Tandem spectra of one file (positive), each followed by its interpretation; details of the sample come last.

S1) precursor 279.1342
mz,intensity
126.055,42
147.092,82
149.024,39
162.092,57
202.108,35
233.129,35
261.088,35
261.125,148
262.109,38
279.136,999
Not annotated. Retention time: 1.9 min.

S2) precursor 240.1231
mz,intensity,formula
89.060,965,C4H9O2+
90.063,586,
133.086,302,C6H13O3+
134.089,366,
166.086,385,C9H12NO2+ (C3H6O2 lost)
176.107,361,C11H14NO+ (CH2O2 + H2O lost)
178.124,134,
204.102,612,C12H14NO2+ (2 H2O lost)
222.112,546,C12H16NO3+ (H2O lost)
240.123,999,C12H18NO4+ (precursor)
Ion C12H18NO4+, likely [M+H]+ of C12H17NO4; structure open. Confidence 0.98. Retention time: 2.4 min.

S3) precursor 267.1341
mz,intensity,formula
138.091,73,C8H12NO+
189.104,49,
203.121,40,
208.097,39,C11H14NO3+ (C2H5NO lost)
221.131,50,
231.116,51,
249.089,71,
249.125,425,C13H17N2O3+ (H2O lost)
250.106,75,
267.135,999,C13H19N2O4+ (precursor)
Ion formula C13H19N2O4+; adduct and structure open. Confidence 0.95. Retention time: 2.2 min.

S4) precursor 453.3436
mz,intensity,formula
100.112,395,C6H14N+
209.165,215,C12H21N2O+
227.176,999,C12H23N2O2+
Ion formula C24H45N4O4+; adduct and structure open. Confidence 0.91. Retention time: 2.8 min.

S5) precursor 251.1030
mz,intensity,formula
88.039,220,C3H6NO2+
146.060,999,C9H8NO+
215.082,35,
233.095,26,
233.130,41,
234.113,20,
251.103,103,C12H15N2O4+ (precursor)
Ion C12H15N2O4+, likely [M+H]+ of C12H14N2O4; structure open. Confidence 0.80. Retention time: 2.4 min.
Structure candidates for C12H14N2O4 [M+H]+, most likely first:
COC(=O)C(N)CC1(O)C(=O)Nc2ccccc21 (in silico): 0.10
other: 0.90

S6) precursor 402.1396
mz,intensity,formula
176.071,999,C10H10NO2+
303.087,418,C16H15O6+ (CH9NO4 lost)
303.123,382,
321.097,694,C16H17O7+ (CH7NO3 lost)
339.108,438,C16H19O8+ (CH5NO2 lost)
349.091,619,C17H17O8+ (2 H2O + NH3 lost)
349.129,635,
367.103,936,C17H19O9+ (H2O + NH3 lost)
367.140,535,
385.113,464,C17H21O10+ (NH3 lost)
Ion formula C17H24NO10+; adduct and structure open. Confidence 0.99. Retention time: 2.8 min.

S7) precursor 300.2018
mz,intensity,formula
87.044,27,
89.060,999,C4H9O2+ (*CCOCCO)
133.086,567,C6H13O3+ (*CCOCCOCCO)
177.112,165,
195.123,37,
239.149,36,
265.108,46,
282.098,65,
283.121,43,
283.176,467,C12H27O7+ (NH3 lost)
Hexaethylene glycol, OCCOCCOCCOCCOCCOCCO; C12H26O7, [M+NH4]+. No standard was run. Likely class: Organooxygen compounds. Confidence 0.94. Retention time: 2.4 min.
Structure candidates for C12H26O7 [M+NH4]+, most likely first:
Hexaethylene glycol, OCCOCCOCCOCCOCCOCCO: 0.94
other: 0.06

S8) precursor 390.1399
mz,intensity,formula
263.092,438,C14H15O5+
291.087,585,C15H15O6+ (CH9NO4 lost)
291.123,357,
309.097,806,C15H17O7+ (CH7NO3 lost)
319.118,382,
327.107,521,C15H19O8+ (CH5NO2 lost)
337.092,797,C16H17O8+ (2 H2O + NH3 lost)
337.129,556,
355.103,999,C16H19O9+ (H2O + NH3 lost)
390.145,366,
Ion C16H24NO10+, likely [M+NH4]+ of C16H20O10; structure open. Confidence 0.99. Retention time: 2.5 min.

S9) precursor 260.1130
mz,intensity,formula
124.040,100,C6H6NO2+
126.055,155,C6H8NO2+
127.076,137,C7H11O2+
129.055,189,C6H9O3+
168.066,85,C8H10NO3+ (C3H8O3 lost)
184.061,92,C8H10NO4+ (C3H8O2 lost)
200.092,168,C9H14NO4+ (C2H4O2 lost)
218.103,999,C9H16NO5+ (C2H2O lost)
225.076,72,C11H13O5+ (H2O + NH3 lost)
243.087,79,C11H15O6+ (NH3 lost)
Ion formula C11H18NO6+; adduct and structure open. Confidence 0.91. Retention time: 2.6 min.

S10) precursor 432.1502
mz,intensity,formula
146.060,597,
305.102,408,C16H17O6+
315.086,391,C17H15O6+
333.097,719,C17H17O7+ (CH9NO4 lost)
351.108,789,C17H19O8+ (CH7NO3 lost)
361.092,544,C18H17O8+ (H9NO3 lost)
369.119,387,C17H21O9+ (CH5NO2 lost)
379.103,978,C18H19O9+ (2 H2O + NH3 lost)
379.140,348,
397.112,999,C18H21O10+ (H2O + NH3 lost)
Ion formula C18H26NO11+; adduct and structure open. Confidence 0.95. Retention time: 2.1 min.

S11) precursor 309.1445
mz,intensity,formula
110.060,37,C6H8NO+
124.076,39,C7H10NO+
249.125,50,
263.105,60,
263.141,47,
273.123,38,C15H17N2O3+ (2 H2O lost)
291.098,155,
291.134,345,C15H19N2O4+ (H2O lost)
292.121,84,
309.146,999,C15H21N2O5+ (precursor)
Ion formula C15H21N2O5+; adduct and structure open. Confidence 0.99. Retention time: 1.9 min.

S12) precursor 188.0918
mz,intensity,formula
96.044,168,C5H6NO+ (C3H8O3 lost)
100.039,236,C4H6NO2+ (C4H8O2 lost)
114.055,312,C5H8NO2+ (C3H6O2 lost)
128.071,503,C6H10NO2+ (C2H4O2 lost)
142.050,245,C6H8NO3+ (C2H6O lost)
142.086,999,C7H12NO2+ (CH2O2 lost)
146.081,831,C6H12NO3+ (C2H2O lost)
156.066,162,C7H10NO3+ (CH4O lost)
170.081,218,C8H12NO3+ (H2O lost)
188.092,137,C8H14NO4+ (precursor)
Ion C8H14NO4+, likely [M+H]+ of C8H13NO4; structure open. Confidence 0.93. Retention time: 2.6 min.

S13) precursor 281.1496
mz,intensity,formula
124.076,71,C7H10NO+
150.055,38,C8H8NO2+
168.066,45,C8H10NO3+
182.081,58,C9H12NO3+ (C5H9NO lost)
235.146,40,
245.130,91,
263.103,107,
263.139,224,C14H19N2O3+ (H2O lost)
264.125,43,
281.151,999,C14H21N2O4+ (precursor)
Ion formula C14H21N2O4+; adduct and structure open. Confidence 0.95. Retention time: 2.2 min.

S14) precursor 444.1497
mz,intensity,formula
299.093,343,C17H15O5+
317.103,359,C17H17O6+
345.098,604,C18H17O7+ (CH9NO4 lost)
345.135,300,
363.109,720,C18H19O8+ (CH7NO3 lost)
373.093,298,C19H17O8+ (H9NO3 lost)
381.119,384,C18H21O9+ (CH5NO2 lost)
391.104,888,C19H19O9+ (2 H2O + NH3 lost)
409.113,999,C19H21O10+ (H2O + NH3 lost)
427.124,455,C19H23O11+ (NH3 lost)
Ion formula C19H26NO11+; adduct and structure open. Confidence 1.00. Retention time: 2.3 min.

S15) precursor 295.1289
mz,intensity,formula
232.097,59,C13H14NO3+ (CH5NO2 lost)
233.130,54,
249.124,95,C13H17N2O3+ (CH2O2 lost)
250.107,60,
259.108,68,C14H15N2O3+ (2 H2O lost)
277.119,360,C14H17N2O4+ (H2O lost)
277.154,82,
277.968,57,
278.100,90,
295.130,999,C14H19N2O5+ (precursor)
Ion formula C14H19N2O5+; adduct and structure open. Confidence 1.00. Retention time: 2.0 min.

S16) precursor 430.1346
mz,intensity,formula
331.081,459,C17H15O7+ (CH9NO4 lost)
331.118,556,
349.092,648,C17H17O8+ (CH7NO3 lost)
349.129,428,
359.113,466,
367.103,554,C17H19O9+ (CH5NO2 lost)
377.086,615,C18H17O9+ (2 H2O + NH3 lost)
377.124,749,
395.097,999,C18H19O10+ (H2O + NH3 lost)
395.136,630,
Ion C18H24NO11+, likely [M+NH4]+ of C18H20O11; structure open. Confidence 0.95. Retention time: 2.3 min.

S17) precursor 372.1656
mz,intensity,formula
114.091,476,
273.113,529,C16H17O4+ (CH9NO4 lost)
291.087,484,C15H15O6+ (C2H11NO2 lost)
291.123,499,C16H19O5+ (CH7NO3 lost)
309.098,531,C15H17O7+ (C2H9NO lost)
319.118,863,C17H19O6+ (2 H2O + NH3 lost)
337.092,995,
337.129,999,C17H21O7+ (H2O + NH3 lost)
355.104,700,
355.140,526,C17H23O8+ (NH3 lost)
Ion formula C17H26NO8+; adduct and structure open. Confidence 0.99. Retention time: 2.6 min.

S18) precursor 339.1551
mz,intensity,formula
275.101,46,
277.119,44,C14H17N2O4+ (C2H6O2 lost)
293.114,70,C14H17N2O5+ (C2H6O lost)
303.096,48,
303.133,92,C16H19N2O4+ (2 H2O lost)
321.108,182,
321.145,304,C16H21N2O5+ (H2O lost)
322.094,57,
322.133,97,
339.156,999,C16H23N2O6+ (precursor)
Ion formula C16H23N2O6+; adduct and structure open. Confidence 0.94. Retention time: 2.0 min.
Structure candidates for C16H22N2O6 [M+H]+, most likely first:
Pyriferine b, C=C1CCC(OC)C(=O)C1=C(O)C1(C)NC(=O)CCC(N)C(=O)O1: 0.13
other: 0.87

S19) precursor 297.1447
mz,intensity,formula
110.060,128,C6H8NO+
233.131,163,
234.113,96,C13H16NO3+ (CH5NO2 lost)
251.140,112,C13H19N2O3+ (CH2O2 lost)
261.122,112,
262.108,97,C14H16NO4+ (H2O + NH3 lost)
279.099,160,
279.134,371,C14H19N2O4+ (H2O lost)
280.119,268,C14H18NO5+ (NH3 lost)
297.146,999,C14H21N2O5+ (precursor)
Ion formula C14H21N2O5+; adduct and structure open. Confidence 0.99. Retention time: 2.5 min.

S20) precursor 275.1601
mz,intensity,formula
139.087,999,C7H11N2O+
154.086,267,C8H12NO2+
163.087,299,C9H11N2O+
181.097,414,C9H13N2O2+ (C3H10O3 lost)
183.113,80,C9H15N2O2+ (C3H8O3 lost)
201.124,81,C9H17N2O3+ (C3H6O2 lost)
215.139,140,C10H19N2O3+ (C2H4O2 lost)
233.150,243,C10H21N2O4+ (C2H2O lost)
257.151,78,
275.163,116,C12H23N2O5+ (precursor)
Ion formula C12H23N2O5+; adduct and structure open. Confidence 0.95. Retention time: 1.8 min.

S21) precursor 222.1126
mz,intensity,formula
147.068,110,C9H9NO+•
148.076,31,
161.084,77,
176.107,579,C11H14NO+ (CH2O2 lost)
178.086,29,
194.117,24,
204.065,22,
204.102,815,C12H14NO2+ (H2O lost)
204.139,42,
222.113,999,C12H16NO3+ (precursor)
Ion formula C12H16NO3+; adduct and structure open. Confidence 1.00. Retention time: 2.5 min.

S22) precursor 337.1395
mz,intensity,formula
246.101,30,
273.121,41,C12H19NO6+•
275.140,34,C15H19N2O3+ (CH2O3 lost)
277.118,39,C14H17N2O4+ (C2H4O2 lost)
291.134,57,C15H19N2O4+ (CH2O2 lost)
301.118,105,C16H17N2O4+ (2 H2O lost)
305.113,34,C15H17N2O5+ (CH4O lost)
319.129,330,C16H19N2O5+ (H2O lost)
320.117,41,
337.140,999,C16H21N2O6+ (precursor)
Ion C16H21N2O6+, likely [M+H]+ of C16H20N2O6; structure open. Confidence 0.78. Retention time: 2.3 min.

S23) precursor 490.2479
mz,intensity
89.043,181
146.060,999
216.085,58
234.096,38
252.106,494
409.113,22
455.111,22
Not annotated. Retention time: 2.4 min.

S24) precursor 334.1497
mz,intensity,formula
83.049,638,C5H7O+
86.060,999,
111.044,606,C6H7O2+
125.060,912,C7H9O2+
128.071,745,
142.086,507,
184.097,498,C9H14NO3+
202.107,583,C9H16NO4+
281.103,393,C14H17O6+ (2 H2O + NH3 lost)
299.114,386,C14H19O7+ (H2O + NH3 lost)
Ion formula C14H24NO8+; adduct and structure open. Confidence 0.91. Retention time: 2.8 min.

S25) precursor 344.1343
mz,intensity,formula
89.060,999,C4H9O2+
133.086,708,C6H13O3+
263.093,389,
281.104,369,
291.088,407,C15H15O6+ (2 H2O + NH3 lost)
291.124,495,
309.099,835,
309.135,504,
327.110,584,
327.200,306,
Ion C15H22NO8+, likely [M+NH4]+ of C15H18O8; structure open. Confidence 0.99. Retention time: 2.7 min.

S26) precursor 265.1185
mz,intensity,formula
95.049,32,C6H7O+
111.044,25,C6H7O2+
219.114,39,C12H15N2O2+ (CH2O2 lost)
220.097,24,C12H14NO3+ (CH3NO lost)
221.129,25,C12H17N2O2+ (CO2 lost)
229.097,28,C13H13N2O2+ (2 H2O lost)
247.108,222,C13H15N2O3+ (H2O lost)
247.144,121,
248.091,33,C13H14NO4+ (NH3 lost)
265.120,999,C13H17N2O4+ (precursor)
Ion formula C13H17N2O4+; adduct and structure open. Confidence 0.99. Retention time: 1.8 min.

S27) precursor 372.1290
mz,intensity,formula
87.044,490,C4H7O2+
291.087,497,C15H15O6+ (CH7NO3 lost)
291.123,470,
309.099,481,
319.082,526,C16H15O7+ (2 H2O + NH3 lost)
319.118,720,
337.093,999,C16H17O8+ (H2O + NH3 lost)
337.130,758,
354.119,462,C16H20NO8+ (H2O lost)
355.105,679,
Ion formula C16H22NO9+; adduct and structure open. Confidence 1.00. Retention time: 2.4 min.

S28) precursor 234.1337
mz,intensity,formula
95.049,140,C6H7O+
113.060,123,C6H9O2+
135.081,152,C9H11O+ (CH9NO4 lost)
153.091,143,C9H13O2+ (CH7NO3 lost)
163.075,143,C10H11O2+ (H9NO3 lost)
181.086,765,C10H13O3+ (2 H2O + NH3 lost)
188.071,109,
188.107,145,
199.097,999,C10H15O4+ (H2O + NH3 lost)
217.107,576,C10H17O5+ (NH3 lost)
Ion formula C10H20NO5+; adduct and structure open. Confidence 1.00. Retention time: 2.0 min.

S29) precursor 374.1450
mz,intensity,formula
247.097,343,C14H15O4+
275.092,457,C15H15O5+ (CH9NO4 lost)
293.102,601,C15H17O6+ (CH7NO3 lost)
303.087,325,C16H15O6+ (H9NO3 lost)
311.113,395,C15H19O7+ (CH5NO2 lost)
321.097,787,C16H17O7+ (2 H2O + NH3 lost)
321.134,334,
339.071,348,
339.108,999,C16H19O8+ (H2O + NH3 lost)
357.119,523,C16H21O9+ (NH3 lost)
Ion C16H24NO9+, likely [M+NH4]+ of C16H20O9; structure open. Confidence 0.99. Retention time: 2.1 min.

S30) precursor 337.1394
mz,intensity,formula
273.120,86,C12H19NO6+•
274.108,96,C15H16NO4+ (CH5NO2 lost)
277.118,93,C14H17N2O4+ (C2H4O2 lost)
291.133,155,C15H19N2O4+ (CH2O2 lost)
301.116,109,
305.114,99,C15H17N2O5+ (CH4O lost)
319.129,480,C16H19N2O5+ (H2O lost)
319.164,107,
320.113,114,C16H18NO6+ (NH3 lost)
337.140,999,C16H21N2O6+ (precursor)
Ion C16H21N2O6+, likely [M+H]+ of C16H20N2O6; structure open. Confidence 0.76. Retention time: 2.8 min.

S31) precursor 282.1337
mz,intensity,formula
151.076,95,C9H11O2+
178.086,122,C10H12NO2+
194.118,100,C11H16NO2+ (C3H4O3 lost)
224.092,115,C11H14NO4+ (C3H6O lost)
236.128,252,C13H18NO3+ (CH2O2 lost)
246.134,90,
264.087,155,
264.123,196,C14H18NO4+ (H2O lost)
265.119,147,
282.135,999,C14H20NO5+ (precursor)
Ion C14H20NO5+, likely [M+H]+ of C14H19NO5; structure open. Confidence 0.95. Retention time: 2.0 min.

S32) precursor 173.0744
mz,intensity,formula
81.034,31,C5H5O+ (C2H8N2S lost)
85.065,21,
95.049,70,C6H7O+ (CH6N2S lost)
97.028,32,
99.044,23,
111.044,24,
113.060,59,
117.012,170,C3H5N2OS+ (C4H8 lost)
145.043,604,C5H9N2OS+ (C2H4 lost)
173.074,999,C7H13N2OS+ (precursor)
Ion C7H13N2OS+, likely [M+H]+ of C7H12N2OS; structure open. Confidence 0.94. Retention time: 2.2 min.

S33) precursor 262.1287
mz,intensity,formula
126.055,999,C6H8NO2+
142.050,155,C6H8NO3+
150.055,100,C8H8NO2+
152.071,230,C8H10NO2+
153.055,113,C8H9O3+
157.086,105,C8H13O3+
168.066,551,C8H10NO3+ (C3H10O3 lost)
170.082,112,C8H12NO3+ (C3H8O3 lost)
184.097,129,C9H14NO3+ (C2H6O3 lost)
220.118,403,C9H18NO5+ (C2H2O lost)
Ion formula C11H20NO6+; adduct and structure open. Confidence 1.00. Retention time: 2.1 min.

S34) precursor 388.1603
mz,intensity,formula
289.108,579,C16H17O5+ (CH9NO4 lost)
307.082,478,C15H15O7+ (C2H11NO2 lost)
307.118,679,C16H19O6+ (CH7NO3 lost)
317.103,512,C17H17O6+ (H9NO3 lost)
325.092,380,C15H17O8+ (C2H9NO lost)
335.076,394,
335.113,971,C17H19O7+ (2 H2O + NH3 lost)
353.087,710,
353.124,999,C17H21O8+ (H2O + NH3 lost)
371.134,429,C17H23O9+ (NH3 lost)
Ion formula C17H26NO9+; adduct and structure open. Confidence 1.00. Retention time: 2.7 min.

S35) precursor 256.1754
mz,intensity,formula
89.060,999,C4H9O2+ (*CCOCCO)
107.070,21,
133.086,709,C6H13O3+ (*CCOCCOCCO)
151.097,67,C6H15O4+ (*OCCOCCOCCO)
177.112,98,C8H17O4+ (*CCOCCOCCOCCO)
195.123,47,C8H19O5+ (*OCCOCCOCCOCCO)
239.149,719,C10H23O6+ (NH3 lost)
pentaethylene glycol, OCCOCCOCCOCCOCCO; C10H22O6, [M+NH4]+. No standard was run. Likely class: Organooxygen compounds. Confidence 0.91. Retention time: 2.4 min.
Structure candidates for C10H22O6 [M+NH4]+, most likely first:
pentaethylene glycol, OCCOCCOCCOCCOCCO: 0.91
other: 0.09

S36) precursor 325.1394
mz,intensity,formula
81.034,162,C5H5O+
163.042,91,
261.123,83,C14H17N2O3+ (CH2O2 + H2O lost)
262.108,87,C14H16NO4+ (CH5NO2 lost)
279.134,105,C14H19N2O4+ (CH2O2 lost)
289.118,127,C15H17N2O4+ (2 H2O lost)
307.093,84,
307.129,443,C15H19N2O5+ (H2O lost)
308.111,154,
325.140,999,C15H21N2O6+ (precursor)
Ion formula C15H21N2O6+; adduct and structure open. Confidence 0.99. Retention time: 2.2 min.

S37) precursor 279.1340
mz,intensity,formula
111.044,22,C6H7O2+
147.092,71,C9H11N2+
149.024,37,C8H5O3+
217.134,23,C13H17N2O+ (CH2O3 lost)
233.131,38,
235.144,23,C13H19N2O2+ (CO2 lost)
261.088,22,
261.124,185,C14H17N2O3+ (H2O lost)
262.108,30,C14H16NO4+ (NH3 lost)
279.135,999,C14H19N2O4+ (precursor)
Ion formula C14H19N2O4+; adduct and structure open. Confidence 0.94. Retention time: 2.0 min.

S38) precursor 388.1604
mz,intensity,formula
289.107,538,C16H17O5+ (CH9NO4 lost)
307.082,639,C15H15O7+ (C2H11NO2 lost)
307.118,517,C16H19O6+ (CH7NO3 lost)
317.102,498,C17H17O6+ (H9NO3 lost)
325.093,544,C15H17O8+ (C2H9NO lost)
335.076,574,
335.113,999,C17H19O7+ (2 H2O + NH3 lost)
353.087,871,
353.124,991,C17H21O8+ (H2O + NH3 lost)
371.093,633,
Ion C17H26NO9+, likely [M+NH4]+ of C17H22O9; structure open. Confidence 0.99. Retention time: 2.0 min.

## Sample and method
Source given for the study: environmental samples
Mass spectrometer: Q Exactive
Study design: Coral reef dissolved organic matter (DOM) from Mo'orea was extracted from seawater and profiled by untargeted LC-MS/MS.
Material: seawater DOM (PPL extract)
Method: Q Exactive LC-MS/MS, PPL extract
Setting: coral reef, Mo'orea
Data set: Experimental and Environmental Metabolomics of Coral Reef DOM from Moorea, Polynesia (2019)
